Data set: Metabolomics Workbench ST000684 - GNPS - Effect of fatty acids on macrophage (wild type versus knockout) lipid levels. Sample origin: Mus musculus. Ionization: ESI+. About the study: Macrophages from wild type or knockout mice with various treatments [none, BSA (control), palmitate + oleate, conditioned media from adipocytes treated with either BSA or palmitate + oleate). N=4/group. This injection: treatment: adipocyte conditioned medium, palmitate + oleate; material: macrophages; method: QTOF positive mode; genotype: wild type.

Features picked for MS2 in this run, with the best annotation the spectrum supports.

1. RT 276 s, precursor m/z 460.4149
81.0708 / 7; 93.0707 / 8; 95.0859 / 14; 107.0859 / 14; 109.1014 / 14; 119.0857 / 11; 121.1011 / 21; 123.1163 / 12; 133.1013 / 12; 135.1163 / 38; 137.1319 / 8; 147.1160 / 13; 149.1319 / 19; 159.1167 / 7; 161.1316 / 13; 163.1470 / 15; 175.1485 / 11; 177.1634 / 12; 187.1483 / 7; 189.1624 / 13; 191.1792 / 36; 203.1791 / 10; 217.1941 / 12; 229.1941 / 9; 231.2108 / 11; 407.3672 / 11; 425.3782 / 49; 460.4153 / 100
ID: C30H54NO2+; most likely C30H50O2 as [M+NH4]+. No structure assigned. (p = 0.97).
Fragment ions: 460.4153 C30H54NO2+ precursor | 425.3782 C30H49O+ (loss of H2O + NH3) | 407.3672 C30H47+ (loss of 2 H2O + NH3) | 231.2108 C17H27+ | 229.1941 C17H25+ | 217.1941 C16H25+ | 203.1791 C15H23+ | 191.1792 C14H23+ | 189.1624 C14H21+ | 187.1483 C14H19+ | 177.1634 C13H21+ | 175.1485 C13H19+ | 163.1470 C12H19+ | 161.1316 C12H17+ | 159.1167 C12H15+ | 149.1319 C11H17+ | 147.1160 C11H15+ | 137.1319 C10H17+ | 135.1163 C10H15+ | 133.1013 C10H13+ | 123.1163 C9H15+ | 121.1011 C9H13+ | 119.0857 C9H11+ | 109.1014 C8H13+ | 107.0859 C8H11+ | 95.0859 C7H11+ | 93.0707 C7H9+ | 81.0708 C6H9+
Chance of each structure for C30H50O2 [M+NH4]+: 21% diepoxysqualene, CC(=CCCC=C(C)CCC=C(C)CCC1OC1(C)C)CCC=C(C)CCC1OC1(C)C | 4% CC(=CCCC=C(C)CCC1OC1(C)C)CCC=C(C)CCC=C(C)CCC1OC1(C)C | 3% Lup-20(29)-ene-2alpha,3beta-diol, C=C(C)C1CCC2(C)CCC3(C)C(CCC4C5(C)CC(O)C(O)C(C)(C)C5CCC43C)C12 | 72% not listed

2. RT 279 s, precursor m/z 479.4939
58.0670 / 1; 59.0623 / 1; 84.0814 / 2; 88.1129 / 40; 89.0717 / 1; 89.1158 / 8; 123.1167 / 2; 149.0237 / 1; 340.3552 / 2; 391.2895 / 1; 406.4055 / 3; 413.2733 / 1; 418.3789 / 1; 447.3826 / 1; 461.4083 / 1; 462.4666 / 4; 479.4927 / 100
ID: C31H63N2O+; most likely C31H62N2O as [M+H]+. No structure assigned. (p = 0.94).
Fragment ions: 479.4927 C31H63N2O+ precursor | 462.4666 C31H60NO+ (loss of NH3) | 406.4055 C27H52NO+ (loss of C4H11N) | 340.3552 C22H46NO+ (loss of C9H17N) | 123.1167 C9H15+ | 88.1129 C5H14N+ | 84.0814 C5H10N+
Chance of each structure for C31H62N2O [M+H]+: 22% CCCCCCCCCCCCCCCCCCCCCC(=O)NC1CC(C)(C)NC(C)(C)C1 (in silico) | 78% not listed

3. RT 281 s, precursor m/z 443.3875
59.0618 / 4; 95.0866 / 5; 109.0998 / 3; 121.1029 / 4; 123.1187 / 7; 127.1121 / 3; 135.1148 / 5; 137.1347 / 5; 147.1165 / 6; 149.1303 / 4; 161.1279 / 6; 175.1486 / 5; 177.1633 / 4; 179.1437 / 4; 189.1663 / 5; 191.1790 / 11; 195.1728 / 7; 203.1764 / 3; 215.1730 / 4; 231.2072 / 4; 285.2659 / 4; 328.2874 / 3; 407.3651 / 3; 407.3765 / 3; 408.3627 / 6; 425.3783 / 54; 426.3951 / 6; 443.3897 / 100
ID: Ion formula C30H51O2+; adduct and structure open. (p = 0.99).
Fragment ions: 443.3897 C30H51O2+ precursor | 425.3783 C30H49O+ (loss of H2O) | 407.3651 C30H47+ (loss of 2 H2O) | 195.1728 C13H23O+ | 191.1790 C14H23+ | 179.1437 C12H19O+ | 177.1633 C13H21+ | 175.1486 C13H19+ | 147.1165 C11H15+ | 127.1121 C8H15O+
Chance of each structure for C30H50O2 [M+H]+: 21% 3-epi-glochidiol, C=C(C)C1CCC2(C)CCC3(C)C(CCC4C5(C)C(O)CC(O)C(C)(C)C5CCC43C)C12 | 5% C=C(C)C1CCC2(C)CCC3(C)C(CCC4C5(C)CCC(O)(O)C(C)(C)C5CCC43C)C12 | 4% Calenduladiol, C=C(C)C1CCC2(C)C(O)CC3(C)C(CCC4C5(C)CCC(O)C(C)(C)C5CCC43C)C12 | 70% not listed

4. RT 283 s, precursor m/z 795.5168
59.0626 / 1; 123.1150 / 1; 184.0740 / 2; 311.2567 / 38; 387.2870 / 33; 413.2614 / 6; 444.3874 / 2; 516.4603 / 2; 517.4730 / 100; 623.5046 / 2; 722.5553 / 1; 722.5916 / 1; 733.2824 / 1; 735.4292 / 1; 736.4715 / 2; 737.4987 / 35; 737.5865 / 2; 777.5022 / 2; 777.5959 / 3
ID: C44H76O10P+; most likely C44H75O10P as [M+H]+. No structure assigned. Likely class: Glycerophospholipids. (p = 0.96).
Fragment ions: 387.2870 C25H39O3+ | 311.2567 C19H35O3+

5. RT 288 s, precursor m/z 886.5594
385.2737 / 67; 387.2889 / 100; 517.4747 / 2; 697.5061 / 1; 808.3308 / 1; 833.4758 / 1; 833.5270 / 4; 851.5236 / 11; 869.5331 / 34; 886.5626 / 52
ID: C50H81NO10P+; most likely C50H77O10P as [M+NH4]+. No structure assigned. Likely class: Glycerophospholipids. (p = 0.98).
Fragment ions: 886.5626 C50H81NO10P+ precursor | 869.5331 C50H78O10P+ (loss of NH3) | 851.5236 C50H76O9P+ (loss of H2O + NH3) | 387.2889 C25H39O3+ | 385.2737 C25H37O3+

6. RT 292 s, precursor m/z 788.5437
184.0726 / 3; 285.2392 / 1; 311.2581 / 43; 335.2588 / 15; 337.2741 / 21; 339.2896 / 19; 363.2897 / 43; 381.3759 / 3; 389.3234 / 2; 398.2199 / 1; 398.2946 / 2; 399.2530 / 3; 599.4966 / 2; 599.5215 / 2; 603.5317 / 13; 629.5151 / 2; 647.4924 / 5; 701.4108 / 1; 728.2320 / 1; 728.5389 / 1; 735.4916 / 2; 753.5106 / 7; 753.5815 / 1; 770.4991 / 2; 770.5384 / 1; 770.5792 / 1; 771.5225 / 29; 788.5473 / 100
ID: C42H79NO10P+; most likely C42H75O10P as [M+NH4]+. No structure assigned. (p = 0.90).
Fragment ions: 788.5473 C42H79NO10P+ precursor | 753.5106 C42H74O9P+ (loss of H2O + NH3) | 735.4916 C42H72O8P+ (loss of 2 H2O + NH3) | 603.5317 C39H71O4+ (loss of C3H8NO6P) | 599.5215 C36H71O6+ (loss of C6H8NO4P) | 399.2530 C25H35O4+ | 363.2897 C23H39O3+ | 339.2896 C21H39O3+ | 337.2741 C21H37O3+ | 335.2588 C21H35O3+ | 311.2581 C19H35O3+ | 184.0726 C5H15NO4P+

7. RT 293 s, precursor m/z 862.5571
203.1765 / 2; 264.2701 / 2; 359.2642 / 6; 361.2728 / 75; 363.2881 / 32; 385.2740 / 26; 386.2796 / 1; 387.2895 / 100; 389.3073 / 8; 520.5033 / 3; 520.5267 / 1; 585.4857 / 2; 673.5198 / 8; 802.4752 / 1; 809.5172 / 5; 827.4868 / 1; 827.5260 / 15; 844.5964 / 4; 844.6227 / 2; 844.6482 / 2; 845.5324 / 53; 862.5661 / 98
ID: C48H77O10P, [M+NH4]+: BMP 42:9 or an isomer (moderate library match).
Fragment ions: 862.5661 C48H81NO10P+ precursor | 387.2895 C25H39O3+ | 361.2728 C23H37O3+

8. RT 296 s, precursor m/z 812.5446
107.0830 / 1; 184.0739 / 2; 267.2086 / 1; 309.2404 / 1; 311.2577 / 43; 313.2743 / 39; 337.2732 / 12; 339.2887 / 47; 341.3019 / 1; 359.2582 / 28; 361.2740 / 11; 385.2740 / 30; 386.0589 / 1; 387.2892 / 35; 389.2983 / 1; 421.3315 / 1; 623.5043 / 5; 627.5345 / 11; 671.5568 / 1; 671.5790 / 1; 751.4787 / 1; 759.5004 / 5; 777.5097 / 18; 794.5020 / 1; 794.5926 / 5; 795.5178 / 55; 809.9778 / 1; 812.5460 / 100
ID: C44H79NO10P+; most likely C44H75O10P as [M+NH4]+. No structure assigned. (p = 0.92).
Fragment ions: 812.5460 C44H79NO10P+ precursor | 795.5178 C44H76O10P+ (loss of NH3) | 777.5097 C44H74O9P+ (loss of H2O + NH3) | 627.5345 C41H71O4+ (loss of C3H8NO6P) | 387.2892 C25H39O3+ | 385.2740 C25H37O3+ | 361.2740 C23H37O3+ | 359.2582 C23H35O3+ | 339.2887 C21H39O3+ | 337.2732 C21H37O3+ | 313.2743 C19H37O3+ | 311.2577 C19H35O3+ | 184.0739 C5H15NO4P+

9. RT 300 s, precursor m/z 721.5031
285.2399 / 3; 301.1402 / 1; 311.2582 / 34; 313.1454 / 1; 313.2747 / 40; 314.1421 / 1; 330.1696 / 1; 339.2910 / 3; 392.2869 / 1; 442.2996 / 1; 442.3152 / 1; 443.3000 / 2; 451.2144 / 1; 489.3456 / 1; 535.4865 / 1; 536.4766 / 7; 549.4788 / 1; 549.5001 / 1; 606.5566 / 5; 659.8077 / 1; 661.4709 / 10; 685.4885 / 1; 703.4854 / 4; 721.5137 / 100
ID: C38H74O10P+; most likely C38H73O10P as [M+H]+. No structure assigned. (p = 0.93).
Fragment ions: 703.4854 C38H72O9P+ (loss of H2O) | 339.2910 C21H39O3+ | 313.2747 C19H37O3+ | 311.2582 C19H35O3+

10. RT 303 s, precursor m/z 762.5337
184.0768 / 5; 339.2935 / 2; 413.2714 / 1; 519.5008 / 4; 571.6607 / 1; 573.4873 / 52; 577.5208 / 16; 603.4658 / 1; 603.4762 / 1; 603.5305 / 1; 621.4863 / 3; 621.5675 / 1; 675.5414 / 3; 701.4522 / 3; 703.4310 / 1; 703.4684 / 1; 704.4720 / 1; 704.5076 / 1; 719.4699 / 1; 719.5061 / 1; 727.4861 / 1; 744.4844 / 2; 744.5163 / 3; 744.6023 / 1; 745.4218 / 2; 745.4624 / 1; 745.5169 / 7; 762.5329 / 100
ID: C40H77NO10P+; most likely C40H73O10P as [M+NH4]+. No structure assigned. (p = 0.90).
Fragment ions: 762.5329 C40H77NO10P+ precursor | 744.5163 C40H75NO9P+ (loss of H2O) | 621.4863 C34H70O7P+ (loss of C6H7NO3) | 577.5208 C37H69O4+ (loss of C3H8NO6P) | 573.4873 C37H65O4+ (loss of C3H12NO6P)

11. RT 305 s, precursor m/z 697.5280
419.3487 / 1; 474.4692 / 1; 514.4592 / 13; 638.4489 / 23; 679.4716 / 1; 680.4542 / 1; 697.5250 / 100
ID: Lipid SM 32:1;O2 (C37H75N2O6P, [M+Na]+); chains and positions are not fixed. (p = 0.95).
Fragment ions: 697.5250 C37H75N2NaO6P+ precursor | 638.4489 C34H66NNaO6P+ (loss of C3H9N)

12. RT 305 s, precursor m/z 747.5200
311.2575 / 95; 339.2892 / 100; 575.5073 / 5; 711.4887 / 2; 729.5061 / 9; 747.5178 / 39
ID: C40H76O10P+; most likely C40H75O10P as [M+H]+. No structure assigned. Likely class: Glycerophospholipids. (p = 0.98).
Fragment ions: 747.5178 C40H76O10P+ precursor | 729.5061 C40H74O9P+ (loss of H2O) | 339.2892 C21H39O3+ | 311.2575 C19H35O3+

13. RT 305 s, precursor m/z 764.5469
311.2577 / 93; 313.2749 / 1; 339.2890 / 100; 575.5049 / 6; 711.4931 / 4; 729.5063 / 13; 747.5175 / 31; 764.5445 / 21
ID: Tentative composition C40H79NO10P+.
Fragment ions: 764.5445 C40H79NO10P+ precursor | 747.5175 C40H76O10P+ (loss of NH3) | 729.5063 C40H74O9P+ (loss of H2O + NH3) | 575.5049 C37H67O4+ (loss of C3H12NO6P) | 339.2890 C21H39O3+ | 311.2577 C19H35O3+

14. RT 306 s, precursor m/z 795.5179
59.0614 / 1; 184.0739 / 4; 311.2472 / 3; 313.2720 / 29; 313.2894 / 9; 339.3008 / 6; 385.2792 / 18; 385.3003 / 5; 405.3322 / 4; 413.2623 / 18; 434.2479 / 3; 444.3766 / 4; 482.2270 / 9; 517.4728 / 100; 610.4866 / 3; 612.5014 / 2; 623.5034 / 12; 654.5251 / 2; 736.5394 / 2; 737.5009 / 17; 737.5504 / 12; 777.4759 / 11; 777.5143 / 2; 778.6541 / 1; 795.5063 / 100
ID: Tentative composition C44H76O10P+.
Fragment ions: 313.2894 C23H37+ | 313.2720 C19H37O3+

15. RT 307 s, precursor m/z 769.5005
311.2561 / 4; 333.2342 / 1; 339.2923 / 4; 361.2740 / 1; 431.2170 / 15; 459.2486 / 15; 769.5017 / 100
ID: C40H75NaO10P+; most likely C40H75O10P as [M+Na]+. No structure assigned. (p = 0.91).
Fragment ions: 769.5017 C40H75NaO10P+ precursor | 361.2740 C23H37O3+

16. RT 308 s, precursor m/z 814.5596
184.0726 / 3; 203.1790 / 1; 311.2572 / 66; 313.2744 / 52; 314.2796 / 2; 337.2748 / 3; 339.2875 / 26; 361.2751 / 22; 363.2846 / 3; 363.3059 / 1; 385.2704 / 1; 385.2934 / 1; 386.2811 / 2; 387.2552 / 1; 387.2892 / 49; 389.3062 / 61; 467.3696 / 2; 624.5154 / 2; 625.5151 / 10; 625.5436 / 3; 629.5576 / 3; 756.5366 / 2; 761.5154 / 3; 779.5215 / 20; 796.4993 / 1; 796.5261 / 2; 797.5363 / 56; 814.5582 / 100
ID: C44H81NO10P+; most likely C44H77O10P as [M+NH4]+. No structure assigned. (p = 0.92).
Fragment ions: 814.5582 C44H81NO10P+ precursor | 797.5363 C44H78O10P+ (loss of NH3) | 779.5215 C44H76O9P+ (loss of H2O + NH3) | 389.3062 C25H41O3+ | 387.2892 C25H39O3+ | 361.2751 C23H37O3+ | 339.2875 C21H39O3+ | 337.2748 C21H37O3+ | 313.2744 C19H37O3+ | 311.2572 C19H35O3+ | 184.0726 C5H15NO4P+

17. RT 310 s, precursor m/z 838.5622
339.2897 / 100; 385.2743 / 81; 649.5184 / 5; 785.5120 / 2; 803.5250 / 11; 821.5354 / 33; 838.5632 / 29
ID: Tentative composition C46H81NO10P+.
Fragment ions: 838.5632 C46H81NO10P+ precursor | 821.5354 C46H78O10P+ (loss of NH3) | 803.5250 C46H76O9P+ (loss of H2O + NH3) | 385.2743 C25H37O3+ | 339.2897 C21H39O3+

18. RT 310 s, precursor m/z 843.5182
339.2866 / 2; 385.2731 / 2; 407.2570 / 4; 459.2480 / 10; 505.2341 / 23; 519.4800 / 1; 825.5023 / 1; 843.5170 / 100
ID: C46H77NaO10P+; most likely C46H77O10P as [M+Na]+. No structure assigned. Likely class: Glycerophospholipids. (p = 0.98)

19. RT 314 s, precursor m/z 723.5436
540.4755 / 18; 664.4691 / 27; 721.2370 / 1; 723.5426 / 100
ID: C39H77N2NaO6P+; most likely C39H77N2O6P as [M+Na]+. No structure assigned. (p = 0.97).
Fragment ions: 723.5426 C39H77N2NaO6P+ precursor | 664.4691 C36H68NNaO6P+ (loss of C3H9N)

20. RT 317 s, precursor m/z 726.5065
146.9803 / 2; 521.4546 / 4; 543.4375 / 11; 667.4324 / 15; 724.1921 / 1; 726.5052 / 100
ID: Lipid PC 30:1 (C38H74NO8P, [M+Na]+); chains and positions are not fixed. (p = 0.98).
Fragment ions: 726.5052 C38H74NNaO8P+ precursor | 667.4324 C35H65NaO8P+ (loss of C3H9N)

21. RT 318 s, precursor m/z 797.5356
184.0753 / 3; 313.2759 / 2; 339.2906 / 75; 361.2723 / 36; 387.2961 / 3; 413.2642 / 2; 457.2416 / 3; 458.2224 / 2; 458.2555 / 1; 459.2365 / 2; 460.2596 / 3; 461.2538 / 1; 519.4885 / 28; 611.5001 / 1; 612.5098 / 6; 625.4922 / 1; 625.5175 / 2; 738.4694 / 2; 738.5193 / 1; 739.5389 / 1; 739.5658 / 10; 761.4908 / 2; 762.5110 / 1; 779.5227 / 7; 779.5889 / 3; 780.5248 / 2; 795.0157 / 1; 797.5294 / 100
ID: Tentative composition C44H78O10P+.
Fragment ions: 797.5294 C44H78O10P+ precursor | 779.5227 C44H76O9P+ (loss of H2O) | 361.2723 C23H37O3+ | 339.2906 C21H39O3+

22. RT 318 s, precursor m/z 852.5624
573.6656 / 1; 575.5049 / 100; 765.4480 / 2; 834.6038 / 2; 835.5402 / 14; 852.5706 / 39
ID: Fragments are those of a phosphatidylinositol. Mass fits PI 34:2, C43H79O13P, as [M+NH4]+.
Fragment ions: 575.5049 C37H67O4+
